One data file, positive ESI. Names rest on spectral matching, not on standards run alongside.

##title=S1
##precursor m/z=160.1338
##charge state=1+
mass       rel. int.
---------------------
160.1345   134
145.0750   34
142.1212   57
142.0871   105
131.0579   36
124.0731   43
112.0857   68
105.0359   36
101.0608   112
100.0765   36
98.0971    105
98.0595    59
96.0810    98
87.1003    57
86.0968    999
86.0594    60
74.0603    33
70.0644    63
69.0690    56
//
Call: The ion is C8H18NO2+. Estimated probability 1.00. RT 0.4 min.
Annotated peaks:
m/z 70.0644 C4H8N+
m/z 86.0594 C4H8NO+
m/z 86.0968 C5H12N+
m/z 96.0810 C6H10N+
m/z 98.0595 C5H8NO+
m/z 98.0971 C6H12N+
m/z 101.0608 C5H9O2+
m/z 160.1345 precursor

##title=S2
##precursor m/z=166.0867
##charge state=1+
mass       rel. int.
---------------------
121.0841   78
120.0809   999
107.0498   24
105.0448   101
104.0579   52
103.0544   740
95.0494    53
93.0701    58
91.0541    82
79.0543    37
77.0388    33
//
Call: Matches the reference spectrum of Phenylalanine. Formula C9H11NO2, ion [M+H]+, structure NC(Cc1ccccc1)C(=O)O. RT 0.4 min.
Annotated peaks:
m/z 79.0543 C6H7+ (piece *c1ccccc1)
m/z 91.0541 C7H7+ benzyl/tropylium
m/z 93.0701 C7H9+ (piece *Cc1ccccc1)
m/z 95.0494 C6H7O+
m/z 103.0544 C8H7+
m/z 120.0809 C8H10N+ phenylalanine immonium

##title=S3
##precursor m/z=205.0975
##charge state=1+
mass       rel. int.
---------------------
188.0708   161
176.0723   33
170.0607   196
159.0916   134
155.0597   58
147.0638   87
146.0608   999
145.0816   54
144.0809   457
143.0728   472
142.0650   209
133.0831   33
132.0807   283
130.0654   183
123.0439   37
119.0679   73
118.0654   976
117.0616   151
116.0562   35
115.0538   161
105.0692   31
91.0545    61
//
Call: [M+H]+, C11H12N2O2, c1ccc2[nH]cc(CC(N)C(=O)O)c2c1, Tryptophan [level 2]. Class: Organoheterocyclic compounds > Indoles and derivatives. RT 0.8 min.
Annotated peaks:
m/z 91.0545 C7H7+
m/z 115.0538 C9H7+
m/z 118.0654 C8H8N+ (piece *c1c[nH]c2ccccc12)
m/z 130.0654 C9H8N+ indolylmethyl (quinolinium)
m/z 132.0807 C9H10N+ (piece *Cc1c[nH]c2ccccc12)
m/z 142.0650 C10H8N+
m/z 143.0728 C10H9N+•
m/z 144.0809 C10H10N+
m/z 146.0608 C9H8NO+
m/z 159.0916 C10H11N2+ tryptophan immonium
m/z 170.0607 C11H8NO+
m/z 188.0708 C11H10NO2+

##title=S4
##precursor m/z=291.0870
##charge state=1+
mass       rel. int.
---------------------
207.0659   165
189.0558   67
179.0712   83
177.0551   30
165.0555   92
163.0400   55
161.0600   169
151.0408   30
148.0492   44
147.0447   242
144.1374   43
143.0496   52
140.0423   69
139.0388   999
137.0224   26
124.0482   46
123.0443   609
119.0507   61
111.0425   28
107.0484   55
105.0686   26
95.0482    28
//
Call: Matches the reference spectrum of epicatechin. Formula C15H14O6, ion [M+H]+, structure Oc1cc(O)c2c(c1)OC(c1ccc(O)c(O)c1)C(O)C2. Alternative with the same formula: 3`,4,4`,5,7-Pentahydroxyflavan (Oc1cc(O)c2c(c1)OC(c1ccc(O)c(O)c1)CC2O). RT 1.5 min.
Annotated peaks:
m/z 123.0443 C7H7O2+
m/z 139.0388 C7H7O3+
m/z 143.0496 C10H7O+
m/z 147.0447 C9H7O2+
m/z 161.0600 C10H9O2+
m/z 163.0400 C9H7O3+
m/z 165.0555 C9H9O3+
m/z 177.0551 C10H9O3+
m/z 179.0712 C10H11O3+
m/z 189.0558 C11H9O3+
m/z 207.0659 C11H11O4+

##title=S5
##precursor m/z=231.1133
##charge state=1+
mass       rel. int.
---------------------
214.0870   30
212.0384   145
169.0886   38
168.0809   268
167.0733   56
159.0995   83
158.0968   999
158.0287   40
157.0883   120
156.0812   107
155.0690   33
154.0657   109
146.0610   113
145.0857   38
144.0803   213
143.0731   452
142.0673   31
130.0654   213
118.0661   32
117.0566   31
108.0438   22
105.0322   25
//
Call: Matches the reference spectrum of Tetrahydroharman-3-carboxylic acid. Formula C13H14N2O2, ion [M+H]+, structure CC1NC(C(=O)O)Cc2c1[nH]c1ccccc21. RT 1.7 min.
Annotated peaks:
m/z 118.0661 C8H8N+
m/z 130.0654 C9H8N+ indolylmethyl (quinolinium)
m/z 143.0731 C10H9N+•
m/z 144.0803 C10H10N+
m/z 146.0610 C9H8NO+
m/z 154.0657 C11H8N+
m/z 156.0812 C11H10N+
m/z 157.0883 C11H11N+•
m/z 158.0968 C11H12N+
m/z 168.0809 C12H10N+
m/z 214.0870 C13H12NO2+

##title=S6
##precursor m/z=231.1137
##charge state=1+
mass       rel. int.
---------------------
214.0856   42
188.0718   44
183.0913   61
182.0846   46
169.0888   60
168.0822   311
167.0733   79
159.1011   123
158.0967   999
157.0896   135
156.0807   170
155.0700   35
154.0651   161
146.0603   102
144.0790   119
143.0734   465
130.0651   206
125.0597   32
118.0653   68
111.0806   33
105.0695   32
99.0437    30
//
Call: Level 2: Tetrahydroharman-3-carboxylic acid | C13H14N2O2 | [M+H]+ | CC1NC(C(=O)O)Cc2c1[nH]c1ccccc21. RT 2.4 min.
Annotated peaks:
m/z 118.0653 C8H8N+
m/z 130.0651 C9H8N+ indolylmethyl (quinolinium)
m/z 143.0734 C10H9N+•
m/z 146.0603 C9H8NO+
m/z 154.0651 C11H8N+
m/z 156.0807 C11H10N+
m/z 157.0896 C11H11N+•
m/z 158.0967 C11H12N+
m/z 168.0822 C12H10N+
m/z 188.0718 C11H10NO2+
m/z 214.0856 C13H12NO2+

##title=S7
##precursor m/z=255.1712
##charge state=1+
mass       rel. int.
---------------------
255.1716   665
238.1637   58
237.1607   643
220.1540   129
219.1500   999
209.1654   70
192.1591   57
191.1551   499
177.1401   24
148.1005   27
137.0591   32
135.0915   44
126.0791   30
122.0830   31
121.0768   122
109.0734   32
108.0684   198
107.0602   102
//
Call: The ion is C13H23N2O3+. Estimated probability 0.98. RT 2.5 min.
Structure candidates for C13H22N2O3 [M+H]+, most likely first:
O=C(O)CCCCCCCCC(O)c1cnc[nH]1 (in silico): 11%
none of these: 89%
Annotated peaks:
m/z 107.0602 C6H7N2+
m/z 108.0684 C6H8N2+•
m/z 121.0768 C7H9N2+
m/z 135.0915 C8H11N2+
m/z 191.1551 C12H19N2+
m/z 209.1654 C12H21N2O+
m/z 219.1500 C13H19N2O+
m/z 237.1607 C13H21N2O2+
m/z 255.1716 precursor

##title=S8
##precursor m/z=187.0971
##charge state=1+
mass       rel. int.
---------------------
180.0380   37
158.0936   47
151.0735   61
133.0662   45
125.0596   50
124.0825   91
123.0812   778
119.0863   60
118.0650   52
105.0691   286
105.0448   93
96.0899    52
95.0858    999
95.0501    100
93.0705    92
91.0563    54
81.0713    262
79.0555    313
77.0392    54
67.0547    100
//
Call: Likely formula C9H14O4 ([M+H]+, ion C9H15O4+). Estimated probability 0.99. RT 2.6 min.
Annotated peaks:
m/z 67.0547 C5H7+
m/z 77.0392 C6H5+
m/z 79.0555 C6H7+
m/z 93.0705 C7H9+
m/z 95.0501 C6H7O+
m/z 95.0858 C7H11+
m/z 105.0691 C8H9+
m/z 123.0812 C8H11O+
m/z 125.0596 C7H9O2+
m/z 133.0662 C9H9O+

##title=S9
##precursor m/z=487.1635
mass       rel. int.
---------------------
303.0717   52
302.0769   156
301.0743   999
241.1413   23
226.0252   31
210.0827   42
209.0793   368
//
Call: Unknown. RT 2.6 min.

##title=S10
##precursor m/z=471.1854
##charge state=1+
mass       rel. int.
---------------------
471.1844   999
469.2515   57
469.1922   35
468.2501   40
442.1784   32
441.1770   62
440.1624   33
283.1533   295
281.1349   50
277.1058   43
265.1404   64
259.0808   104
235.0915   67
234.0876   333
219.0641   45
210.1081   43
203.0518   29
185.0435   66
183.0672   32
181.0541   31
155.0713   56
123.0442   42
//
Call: Likely formula C20H32O11 ([M+Na]+, ion C20H32NaO11+). Estimated probability 0.95. RT 2.8 min.
Structure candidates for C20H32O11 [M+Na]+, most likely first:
COc1cc(OC(CO)COC2OC(CO)C(O)C(O)C2O)c(OC)cc1CCCO: 16%
COc1cc(CCCO)cc(OC)c1OC(CO)COC1OC(CO)C(O)C(O)C1O (in silico): 13%
none of these: 71%
Annotated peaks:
m/z 123.0442 C7H7O2+
m/z 155.0713 C8H11O3+
m/z 185.0435 C6H10NaO5+
m/z 219.0641 C10H12NaO4+
m/z 234.0876 C11H15NaO4+•
m/z 265.1404 C13H22NaO4+
m/z 277.1058 C13H18NaO5+
m/z 281.1349 C13H22NaO5+
m/z 441.1770 C19H30NaO10+
m/z 471.1844 precursor

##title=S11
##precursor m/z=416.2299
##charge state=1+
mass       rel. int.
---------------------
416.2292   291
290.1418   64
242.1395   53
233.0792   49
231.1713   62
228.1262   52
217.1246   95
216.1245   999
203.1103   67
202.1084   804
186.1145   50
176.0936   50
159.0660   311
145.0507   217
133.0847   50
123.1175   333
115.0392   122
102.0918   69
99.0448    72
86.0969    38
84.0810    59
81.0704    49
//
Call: Likely formula C20H33NO8 ([M+H]+, ion C20H34NO8+). Estimated probability 0.94. RT 2.9 min.
Annotated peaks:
m/z 81.0704 C6H9+
m/z 84.0810 C5H10N+
m/z 99.0448 C5H7O2+
m/z 102.0918 C5H12NO+
m/z 115.0392 C5H7O3+
m/z 123.1175 C9H15+
m/z 145.0507 C6H9O4+
m/z 159.0660 C7H11O4+
m/z 202.1084 C9H16NO4+
m/z 216.1245 C10H18NO4+
m/z 242.1395 C12H20NO4+
m/z 416.2292 precursor

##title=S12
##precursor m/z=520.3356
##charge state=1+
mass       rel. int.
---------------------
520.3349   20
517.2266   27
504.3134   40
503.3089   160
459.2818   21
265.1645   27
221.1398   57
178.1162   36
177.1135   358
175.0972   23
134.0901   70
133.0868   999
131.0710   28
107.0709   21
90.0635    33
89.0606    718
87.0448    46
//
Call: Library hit: undecaethylene glycol; C22H46O12; [M+NH4]+; OCCOCCOCCOCCOCCOCCOCCOCCOCCOCCOCCO. Belongs to Organooxygen compounds. RT 3.2 min.
Annotated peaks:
m/z 87.0448 C4H7O2+
m/z 89.0606 C4H9O2+ (piece *CCOCCO)
m/z 131.0710 C6H11O3+
m/z 133.0868 C6H13O3+ (piece *CCOCCOCCO)
m/z 175.0972 C8H15O4+
m/z 177.1135 C8H17O4+ (piece *CCOCCOCCOCCO)
m/z 221.1398 C10H21O5+ (piece *CCOCCOCCOCCOCCO)
m/z 503.3089 C22H47O12+
m/z 520.3349 precursor

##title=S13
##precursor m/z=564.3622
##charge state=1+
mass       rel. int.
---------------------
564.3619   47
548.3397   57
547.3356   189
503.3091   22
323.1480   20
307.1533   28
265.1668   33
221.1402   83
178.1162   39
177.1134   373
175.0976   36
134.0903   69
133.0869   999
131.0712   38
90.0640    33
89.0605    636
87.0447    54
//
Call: [M+NH4]+ of dodecaethylene glycol (C24H50O13); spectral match. OCCOCCOCCOCCOCCOCCOCCOCCOCCOCCOCCOCCO. RT 3.3 min.
Annotated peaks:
m/z 87.0447 C4H7O2+
m/z 89.0605 C4H9O2+ (piece *CCOCCO)
m/z 131.0712 C6H11O3+
m/z 133.0869 C6H13O3+ (piece *CCOCCOCCO)
m/z 175.0976 C8H15O4+
m/z 177.1134 C8H17O4+ (piece *CCOCCOCCOCCO)
m/z 221.1402 C10H21O5+ (piece *CCOCCOCCOCCOCCO)
m/z 265.1668 C12H25O6+ (piece *CCOCCOCCOCCOCCOCCO)
m/z 547.3356 C24H51O13+
m/z 564.3619 precursor

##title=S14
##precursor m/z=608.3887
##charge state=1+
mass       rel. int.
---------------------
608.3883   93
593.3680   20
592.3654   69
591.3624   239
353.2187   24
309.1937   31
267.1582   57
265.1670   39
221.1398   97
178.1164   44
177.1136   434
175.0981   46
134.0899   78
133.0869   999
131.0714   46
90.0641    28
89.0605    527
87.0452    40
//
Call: Level 3: C26H54O14 | [M+NH4]+ | HO-PEG13-OH or isomer | OCCOCCOCCOCCOCCOCCOCCOCCOCCOCCOCCOCCOCCO. RT 3.4 min.
Annotated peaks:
m/z 87.0452 C4H7O2+
m/z 89.0605 C4H9O2+
m/z 133.0869 C6H13O3+
m/z 177.1136 C8H17O4+
m/z 221.1398 C10H21O5+
m/z 265.1670 C12H25O6+
m/z 608.3883 precursor

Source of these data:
Organism or sample type: Homo sapiens
Instrument: impact
Method: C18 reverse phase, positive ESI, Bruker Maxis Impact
Material: feces
Clinical group: healthy
Extract: methanol-water (1:1)
Study: SEED Grants - - Fecal
Accession: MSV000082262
